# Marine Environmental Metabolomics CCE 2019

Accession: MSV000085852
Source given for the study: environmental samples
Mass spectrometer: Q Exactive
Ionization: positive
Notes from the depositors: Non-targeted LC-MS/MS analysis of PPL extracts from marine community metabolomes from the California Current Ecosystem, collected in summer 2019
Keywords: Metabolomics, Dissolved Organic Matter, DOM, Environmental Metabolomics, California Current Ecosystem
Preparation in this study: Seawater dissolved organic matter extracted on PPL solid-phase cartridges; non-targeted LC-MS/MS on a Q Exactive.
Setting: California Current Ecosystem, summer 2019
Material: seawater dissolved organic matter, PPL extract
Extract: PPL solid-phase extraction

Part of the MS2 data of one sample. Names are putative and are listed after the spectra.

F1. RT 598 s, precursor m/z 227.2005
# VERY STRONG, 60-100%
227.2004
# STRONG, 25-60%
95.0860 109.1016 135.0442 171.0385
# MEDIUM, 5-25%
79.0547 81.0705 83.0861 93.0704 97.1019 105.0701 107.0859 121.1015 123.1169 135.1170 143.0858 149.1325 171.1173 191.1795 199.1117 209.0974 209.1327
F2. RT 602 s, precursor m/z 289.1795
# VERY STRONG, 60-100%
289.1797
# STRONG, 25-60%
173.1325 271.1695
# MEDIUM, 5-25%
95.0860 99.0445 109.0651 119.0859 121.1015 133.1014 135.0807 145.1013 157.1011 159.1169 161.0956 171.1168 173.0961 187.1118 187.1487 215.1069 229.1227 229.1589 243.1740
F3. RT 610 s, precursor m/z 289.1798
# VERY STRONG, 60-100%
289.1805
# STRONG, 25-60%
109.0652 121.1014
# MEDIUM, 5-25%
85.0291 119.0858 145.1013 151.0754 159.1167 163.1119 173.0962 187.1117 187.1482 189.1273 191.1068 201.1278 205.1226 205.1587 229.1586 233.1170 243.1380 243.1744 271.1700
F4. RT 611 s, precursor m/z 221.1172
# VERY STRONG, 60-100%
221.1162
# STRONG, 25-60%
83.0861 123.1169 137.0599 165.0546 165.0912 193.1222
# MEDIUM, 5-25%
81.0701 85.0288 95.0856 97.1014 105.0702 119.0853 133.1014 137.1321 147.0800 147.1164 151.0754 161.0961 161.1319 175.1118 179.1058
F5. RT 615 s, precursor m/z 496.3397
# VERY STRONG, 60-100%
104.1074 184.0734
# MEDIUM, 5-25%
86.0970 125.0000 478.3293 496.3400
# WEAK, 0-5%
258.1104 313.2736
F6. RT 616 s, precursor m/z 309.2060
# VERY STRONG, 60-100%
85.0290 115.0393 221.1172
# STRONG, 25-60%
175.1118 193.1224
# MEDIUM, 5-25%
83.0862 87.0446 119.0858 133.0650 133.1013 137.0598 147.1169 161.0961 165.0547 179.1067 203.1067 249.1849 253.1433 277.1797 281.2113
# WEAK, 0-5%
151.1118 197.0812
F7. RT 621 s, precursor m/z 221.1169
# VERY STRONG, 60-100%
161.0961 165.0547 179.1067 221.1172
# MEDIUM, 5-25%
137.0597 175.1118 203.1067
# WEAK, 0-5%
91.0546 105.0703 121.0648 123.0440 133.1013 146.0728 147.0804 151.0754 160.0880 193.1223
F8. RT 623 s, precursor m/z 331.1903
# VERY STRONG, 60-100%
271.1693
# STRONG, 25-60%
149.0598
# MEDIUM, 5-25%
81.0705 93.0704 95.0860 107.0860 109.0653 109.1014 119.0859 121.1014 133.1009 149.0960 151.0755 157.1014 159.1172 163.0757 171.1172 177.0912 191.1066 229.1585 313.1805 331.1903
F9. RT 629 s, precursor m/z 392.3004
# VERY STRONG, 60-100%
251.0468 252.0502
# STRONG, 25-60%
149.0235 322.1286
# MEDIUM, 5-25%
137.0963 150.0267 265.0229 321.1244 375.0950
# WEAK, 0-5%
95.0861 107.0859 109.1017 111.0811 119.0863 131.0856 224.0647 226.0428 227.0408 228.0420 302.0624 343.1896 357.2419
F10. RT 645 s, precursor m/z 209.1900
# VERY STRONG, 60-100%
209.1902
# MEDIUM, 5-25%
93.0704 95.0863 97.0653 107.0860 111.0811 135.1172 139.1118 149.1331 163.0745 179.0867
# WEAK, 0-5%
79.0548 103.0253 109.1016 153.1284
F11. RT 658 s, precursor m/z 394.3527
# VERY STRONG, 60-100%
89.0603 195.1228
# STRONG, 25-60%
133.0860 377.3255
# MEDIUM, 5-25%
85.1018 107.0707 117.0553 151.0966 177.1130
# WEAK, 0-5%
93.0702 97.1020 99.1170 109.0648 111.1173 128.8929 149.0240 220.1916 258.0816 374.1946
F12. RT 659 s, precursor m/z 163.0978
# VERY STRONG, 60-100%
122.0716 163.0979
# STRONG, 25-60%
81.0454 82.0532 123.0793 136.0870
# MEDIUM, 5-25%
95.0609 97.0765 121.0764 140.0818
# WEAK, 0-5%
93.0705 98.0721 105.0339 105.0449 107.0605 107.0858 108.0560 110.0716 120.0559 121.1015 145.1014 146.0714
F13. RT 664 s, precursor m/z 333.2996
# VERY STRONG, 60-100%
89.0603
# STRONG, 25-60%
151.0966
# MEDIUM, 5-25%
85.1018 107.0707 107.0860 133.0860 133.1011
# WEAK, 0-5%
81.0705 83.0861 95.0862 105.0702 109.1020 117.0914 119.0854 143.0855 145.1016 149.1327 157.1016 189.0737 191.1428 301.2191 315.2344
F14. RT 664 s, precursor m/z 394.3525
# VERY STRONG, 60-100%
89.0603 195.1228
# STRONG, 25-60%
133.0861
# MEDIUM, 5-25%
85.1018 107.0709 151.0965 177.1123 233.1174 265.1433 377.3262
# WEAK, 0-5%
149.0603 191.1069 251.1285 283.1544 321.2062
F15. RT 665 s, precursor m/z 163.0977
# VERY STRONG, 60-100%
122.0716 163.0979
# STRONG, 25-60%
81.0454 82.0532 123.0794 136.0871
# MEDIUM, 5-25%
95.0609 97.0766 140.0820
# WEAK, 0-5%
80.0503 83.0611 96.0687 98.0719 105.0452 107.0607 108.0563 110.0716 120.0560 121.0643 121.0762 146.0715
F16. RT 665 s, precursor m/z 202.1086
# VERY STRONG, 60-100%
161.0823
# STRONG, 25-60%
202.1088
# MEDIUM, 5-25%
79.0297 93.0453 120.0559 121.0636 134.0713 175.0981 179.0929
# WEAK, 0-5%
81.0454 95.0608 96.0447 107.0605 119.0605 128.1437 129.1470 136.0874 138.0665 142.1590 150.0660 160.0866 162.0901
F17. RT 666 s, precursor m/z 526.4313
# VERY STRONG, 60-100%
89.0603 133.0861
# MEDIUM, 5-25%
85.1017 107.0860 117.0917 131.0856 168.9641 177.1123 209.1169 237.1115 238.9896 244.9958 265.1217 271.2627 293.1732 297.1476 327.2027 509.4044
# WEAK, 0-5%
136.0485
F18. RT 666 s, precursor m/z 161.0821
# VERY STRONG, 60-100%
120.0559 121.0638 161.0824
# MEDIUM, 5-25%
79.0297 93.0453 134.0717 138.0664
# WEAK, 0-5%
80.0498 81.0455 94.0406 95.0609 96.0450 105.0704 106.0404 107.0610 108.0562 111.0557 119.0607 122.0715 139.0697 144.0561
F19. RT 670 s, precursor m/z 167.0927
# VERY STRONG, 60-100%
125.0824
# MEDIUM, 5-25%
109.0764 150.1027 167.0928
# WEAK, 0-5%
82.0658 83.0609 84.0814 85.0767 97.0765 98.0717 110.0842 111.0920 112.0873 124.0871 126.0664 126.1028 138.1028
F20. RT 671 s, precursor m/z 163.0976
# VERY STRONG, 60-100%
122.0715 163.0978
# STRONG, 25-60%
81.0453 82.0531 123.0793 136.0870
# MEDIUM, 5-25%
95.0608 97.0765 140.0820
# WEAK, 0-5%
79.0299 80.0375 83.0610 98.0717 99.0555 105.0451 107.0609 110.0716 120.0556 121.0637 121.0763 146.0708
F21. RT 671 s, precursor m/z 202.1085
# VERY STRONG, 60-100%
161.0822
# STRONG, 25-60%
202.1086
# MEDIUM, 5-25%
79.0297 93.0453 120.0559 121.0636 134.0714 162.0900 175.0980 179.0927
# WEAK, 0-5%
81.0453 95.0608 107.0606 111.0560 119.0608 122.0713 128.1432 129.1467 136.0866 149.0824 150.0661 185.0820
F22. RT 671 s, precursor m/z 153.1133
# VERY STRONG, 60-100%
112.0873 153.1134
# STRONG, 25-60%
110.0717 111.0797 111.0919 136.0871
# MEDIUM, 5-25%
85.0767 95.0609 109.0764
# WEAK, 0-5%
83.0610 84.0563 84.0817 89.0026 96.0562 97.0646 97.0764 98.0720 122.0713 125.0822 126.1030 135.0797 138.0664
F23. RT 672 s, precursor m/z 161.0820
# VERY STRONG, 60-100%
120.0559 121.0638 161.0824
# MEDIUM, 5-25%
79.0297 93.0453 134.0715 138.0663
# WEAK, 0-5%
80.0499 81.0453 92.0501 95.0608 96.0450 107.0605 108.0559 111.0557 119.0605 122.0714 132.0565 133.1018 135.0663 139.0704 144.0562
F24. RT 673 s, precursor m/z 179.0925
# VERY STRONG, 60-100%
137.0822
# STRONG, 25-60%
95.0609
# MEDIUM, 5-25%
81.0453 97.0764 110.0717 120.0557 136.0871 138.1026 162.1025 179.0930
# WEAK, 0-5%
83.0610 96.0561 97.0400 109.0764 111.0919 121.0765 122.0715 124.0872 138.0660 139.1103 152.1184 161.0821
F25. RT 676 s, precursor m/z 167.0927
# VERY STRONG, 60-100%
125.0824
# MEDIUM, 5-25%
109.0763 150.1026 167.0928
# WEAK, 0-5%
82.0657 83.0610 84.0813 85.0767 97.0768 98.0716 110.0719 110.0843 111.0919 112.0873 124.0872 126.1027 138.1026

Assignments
F1 (227.2005): Ion formula C14H27O2+; adduct and structure open.
Annotated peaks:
79.0547 C6H7+
81.0705 C6H9+
83.0861 C6H11+
93.0704 C7H9+
95.0860 C7H11+
97.1019 C7H13+
105.0701 C8H9+
107.0859 C8H11+
109.1016 C8H13+
121.1015 C9H13+
123.1169 C9H15+
149.1325 C11H17+ loss of C3H10O2
191.1795 C14H23+ loss of 2 H2O
227.2004 precursor
F2 (289.1795): Ion formula C18H25O3+; adduct and structure open.
Annotated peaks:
95.0860 C7H11+
99.0445 C5H7O2+
109.0651 C7H9O+
119.0859 C9H11+
121.1015 C9H13+
133.1014 C10H13+
135.0807 C9H11O+
157.1011 C12H13+
159.1169 C12H15+
161.0956 C11H13O+
171.1168 C13H15+
173.1325 C13H17+
187.1118 C13H15O+
187.1487 C14H19+
215.1069 C14H15O2+ loss of C4H10O
229.1227 C15H17O2+ loss of C3H8O
229.1589 C16H21O+ loss of C2H4O2
271.1695 C18H23O2+ loss of H2O
289.1797 precursor
F3 (289.1798): Ion formula C18H25O3+; adduct and structure open.
Annotated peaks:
85.0291 C4H5O2+
109.0652 C7H9O+
119.0858 C9H11+
121.1014 C9H13+
151.0754 C9H11O2+
159.1167 C12H15+
163.1119 C11H15O+
187.1117 C13H15O+
187.1482 C14H19+
189.1273 C13H17O+
191.1068 C12H15O2+ loss of C6H10O
201.1278 C14H17O+ loss of C4H8O2
205.1226 C13H17O2+ loss of C5H8O
205.1587 C14H21O+ loss of C4H4O2
229.1586 C16H21O+ loss of C2H4O2
233.1170 C14H17O3+ loss of C4H8
243.1380 C16H19O2+ loss of C2H6O
243.1744 C17H23O+ loss of CH2O2
271.1700 C18H23O2+ loss of H2O
289.1805 precursor
F4 (221.1172): Not annotated.
F5 (496.3397): Lipid: LPC 16:0 (C24H50NO7P, [M+H]+). Branching and the place of the chain on the backbone are not determined.
Annotated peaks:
86.0970 C5H12N+
104.1074 C5H14NO+
125.0000 C2H6O4P+
184.0734 C5H15NO4P+
478.3293 C24H49NO6P+ loss of H2O
496.3400 precursor
F6 (309.2060): Likely formula C18H28O4 ([M+H]+, ion C18H29O4+).
Annotated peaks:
83.0862 C6H11+
85.0290 C4H5O2+
87.0446 C4H7O2+
115.0393 C5H7O3+
119.0858 C9H11+
133.0650 C9H9O+
133.1013 C10H13+
137.0598 C8H9O2+
147.1169 C11H15+
161.0961 C11H13O+
165.0547 C9H9O3+
175.1118 C12H15O+
179.1067 C11H15O2+
193.1224 C12H17O2+
197.0812 C10H13O4+
221.1172 C13H17O3+ loss of C5H12O
249.1849 C16H25O2+ loss of C2H4O2
253.1433 C14H21O4+ loss of C4H8
277.1797 C17H25O3+ loss of CH4O
281.2113 C17H29O3+ loss of CO
F7 (221.1169): Ion formula C13H17O3+; adduct and structure open.
Annotated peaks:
133.1013 C10H13+ loss of C3H4O3
137.0597 C8H9O2+ loss of C5H8O
161.0961 C11H13O+ loss of C2H4O2
165.0547 C9H9O3+ loss of C4H8
175.1118 C12H15O+ loss of CH2O2
179.1067 C11H15O2+ loss of C2H2O
203.1067 C13H15O2+ loss of H2O
221.1172 precursor
F8 (331.1903): Ion formula C20H27O4+; adduct and structure open.
Annotated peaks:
81.0705 C6H9+
93.0704 C7H9+
95.0860 C7H11+
107.0860 C8H11+
109.0653 C7H9O+
109.1014 C8H13+
119.0859 C9H11+
121.1014 C9H13+
133.1009 C10H13+
149.0598 C9H9O2+
149.0960 C10H13O+
151.0755 C9H11O2+
157.1014 C12H13+
159.1172 C12H15+
163.0757 C10H11O2+
171.1172 C13H15+
177.0912 C11H13O2+
191.1066 C12H15O2+
229.1585 C16H21O+
271.1693 C18H23O2+ loss of C2H4O2
313.1805 C20H25O3+ loss of H2O
331.1903 precursor
F9 (392.3004): Unassigned.
F10 (209.1900): Ion formula C14H25O+; adduct and structure open.
Annotated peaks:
79.0548 C6H7+
93.0704 C7H9+
95.0863 C7H11+
97.0653 C6H9O+
107.0860 C8H11+
109.1016 C8H13+
111.0811 C7H11O+ loss of C7H14
135.1172 C10H15+ loss of C4H10O
139.1118 C9H15O+ loss of C5H10
149.1331 C11H17+ loss of C3H8O
153.1284 C10H17O+ loss of C4H8
209.1902 precursor
F11 (394.3527): Likely formula C21H44O5 ([M+NH4]+, ion C21H48NO5+).
Structure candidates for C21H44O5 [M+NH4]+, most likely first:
13% 2-[2-[2-(2-tridecoxyethoxy)ethoxy]ethoxy]ethanol, CCCCCCCCCCCCCOCCOCCOCCOCCO
6% 2-[2-[2-(2-tridecan-7-yloxyethoxy)ethoxy]ethoxy]ethanol, CCCCCCC(CCCCCC)OCCOCCOCCOCCO
4% CCCCCCCCCCCC(C)OCCOCCOCCOCCO (in silico)
77% none of these
Annotated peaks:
85.1018 C6H13+
107.0707 C4H11O3+
117.0553 C5H9O3+
151.0966 C6H15O4+
195.1228 C8H19O5+
F12 (163.0978): Ion formula C8H11N4+; adduct and structure open.
Annotated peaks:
81.0454 C4H5N2+ loss of C4H6N2
95.0609 C5H7N2+ loss of C3H4N2
97.0765 C5H9N2+ loss of C3H2N2
121.0764 C7H9N2+ loss of CH2N2
122.0716 C6H8N3+ loss of C2H3N
123.0793 C6H9N3+•
136.0870 C7H10N3+ loss of HCN
163.0979 precursor
F13 (333.2996): Likely formula C19H40O4 ([M+H]+, ion C19H41O4+). Likely class: Organooxygen compounds.
Structure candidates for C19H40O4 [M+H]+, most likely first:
51% 2-[2-(2-tridecoxyethoxy)ethoxy]ethanol, CCCCCCCCCCCCCOCCOCCOCCO
49% none of these
Annotated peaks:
81.0705 C6H9+
85.1018 C6H13+
95.0862 C7H11+
107.0707 C4H11O3+
107.0860 C8H11+
133.1011 C10H13+
151.0966 C6H15O4+
F14 (394.3525): Likely formula C21H44O5 ([M+NH4]+, ion C21H48NO5+).
Structure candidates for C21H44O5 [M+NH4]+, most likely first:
13% 2-[2-[2-(2-tridecoxyethoxy)ethoxy]ethoxy]ethanol, CCCCCCCCCCCCCOCCOCCOCCOCCO
6% 2-[2-[2-(2-tridecan-7-yloxyethoxy)ethoxy]ethoxy]ethanol, CCCCCCC(CCCCCC)OCCOCCOCCOCCO
4% CCCCCCCCCCCC(C)OCCOCCOCCOCCO (in silico)
77% none of these
Annotated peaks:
85.1018 C6H13+
107.0709 C4H11O3+
151.0965 C6H15O4+
195.1228 C8H19O5+
377.3262 C21H45O5+ loss of NH3
F15 (163.0977): Ion formula C8H11N4+; adduct and structure open.
Annotated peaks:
81.0454 C4H5N2+ loss of C4H6N2
95.0609 C5H7N2+ loss of C3H4N2
97.0766 C5H9N2+ loss of C3H2N2
121.0762 C7H9N2+ loss of CH2N2
122.0716 C6H8N3+ loss of C2H3N
123.0794 C6H9N3+•
136.0871 C7H10N3+ loss of HCN
163.0979 precursor
F16 (202.1086): Ion formula C10H12N5+; adduct and structure open.
Annotated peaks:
79.0297 C4H3N2+
93.0453 C5H5N2+
120.0559 C6H6N3+ loss of C4H6N2
134.0713 C7H8N3+ loss of C3H4N2
161.0823 C8H9N4+ loss of C2H3N
175.0981 C9H11N4+ loss of HCN
202.1088 precursor
F17 (526.4313): Likely formula C27H56O8 ([M+NH4]+, ion C27H60NO8+).
Structure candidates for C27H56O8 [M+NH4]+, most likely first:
30% CCCCCCCCCCCCCOCCOCCOCCOCCOCCOCCOCCO
16% CC(C)CCCCCCCCCCOCCOCCOCCOCCOCCOCCOCCO
54% none of these
Annotated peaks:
85.1017 C6H13+
107.0860 C8H11+
117.0917 C6H13O2+
131.0856 C10H11+
209.1169 C12H17O3+
327.2027 C14H31O8+
F18 (161.0821): Ion formula C8H9N4+; adduct and structure open.
Annotated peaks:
79.0297 C4H3N2+ loss of C4H6N2
93.0453 C5H5N2+ loss of C3H4N2
107.0610 C6H7N2+ loss of C2H2N2
120.0559 C6H6N3+ loss of C2H3N
121.0638 C6H7N3+•
134.0717 C7H8N3+ loss of HCN
161.0824 precursor
F19 (167.0927): Likely formula C7H10N4O ([M+H]+, ion C7H11N4O+).
Structure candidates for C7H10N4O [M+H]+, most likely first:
6% CC(=O)Nc1nc(C)nc(C)n1 (in silico)
5% CC(=O)Nc1nnc(C)c(C)n1 (in silico)
4% N-[6-(methylamino)pyrimidin-4-yl]acetamide, CNc1cc(NC(C)=O)ncn1
85% none of these
Annotated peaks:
109.0764 C6H9N2+ loss of CH2N2O
124.0871 C6H10N3+ loss of HNCO
125.0824 C5H9N4+ loss of C2H2O
167.0928 precursor
F20 (163.0976): Ion formula C8H11N4+; adduct and structure open.
Annotated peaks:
81.0453 C4H5N2+ loss of C4H6N2
95.0608 C5H7N2+ loss of C3H4N2
97.0765 C5H9N2+ loss of C3H2N2
121.0763 C7H9N2+ loss of CH2N2
122.0715 C6H8N3+ loss of C2H3N
123.0793 C6H9N3+•
136.0870 C7H10N3+ loss of HCN
163.0978 precursor
F21 (202.1085): Ion formula C10H12N5+; adduct and structure open.
Annotated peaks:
79.0297 C4H3N2+
93.0453 C5H5N2+
120.0559 C6H6N3+ loss of C4H6N2
134.0714 C7H8N3+ loss of C3H4N2
161.0822 C8H9N4+ loss of C2H3N
175.0980 C9H11N4+ loss of HCN
202.1086 precursor
F22 (153.1133): Ion formula C7H13N4+; adduct and structure open.
Annotated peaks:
85.0767 C4H9N2+ loss of C3H4N2
95.0609 C5H7N2+ loss of C2H6N2
109.0764 C6H9N2+ loss of CH4N2
110.0717 C5H8N3+ loss of C2H5N
111.0919 C6H11N2+ loss of CH2N2
112.0873 C5H10N3+ loss of C2H3N
126.1030 C6H12N3+ loss of HCN
136.0871 C7H10N3+ loss of NH3
153.1134 precursor
F23 (161.0820): Ion formula C8H9N4+; adduct and structure open.
Annotated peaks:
79.0297 C4H3N2+ loss of C4H6N2
93.0453 C5H5N2+ loss of C3H4N2
119.0605 C7H7N2+ loss of CH2N2
120.0559 C6H6N3+ loss of C2H3N
121.0638 C6H7N3+•
134.0715 C7H8N3+ loss of HCN
161.0824 precursor
F24 (179.0925): Ion formula C8H11N4O+; adduct and structure open.
Annotated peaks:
81.0453 C4H5N2+ loss of C4H6N2O
95.0609 C5H7N2+ loss of C3H4N2O
96.0561 C4H6N3+ loss of C4H5NO
97.0764 C5H9N2+ loss of C3H2N2O
110.0717 C5H8N3+ loss of C3H3NO
111.0919 C6H11N2+ loss of C2N2O
120.0557 C6H6N3+ loss of C2H5NO
121.0765 C7H9N2+ loss of CH2N2O
136.0871 C7H10N3+ loss of HNCO
137.0822 C6H9N4+ loss of C2H2O
179.0930 precursor
F25 (167.0927): Likely formula C7H10N4O ([M+H]+, ion C7H11N4O+). Likely class: Organonitrogen compounds.
Structure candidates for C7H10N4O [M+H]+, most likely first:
6% CC(=O)Nc1nc(C)nc(C)n1 (in silico)
5% CC(=O)Nc1nnc(C)c(C)n1 (in silico)
4% N-[6-(methylamino)pyrimidin-4-yl]acetamide, CNc1cc(NC(C)=O)ncn1
85% none of these
Annotated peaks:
109.0763 C6H9N2+ loss of CH2N2O
124.0872 C6H10N3+ loss of HNCO
125.0824 C5H9N4+ loss of C2H2O
167.0928 precursor
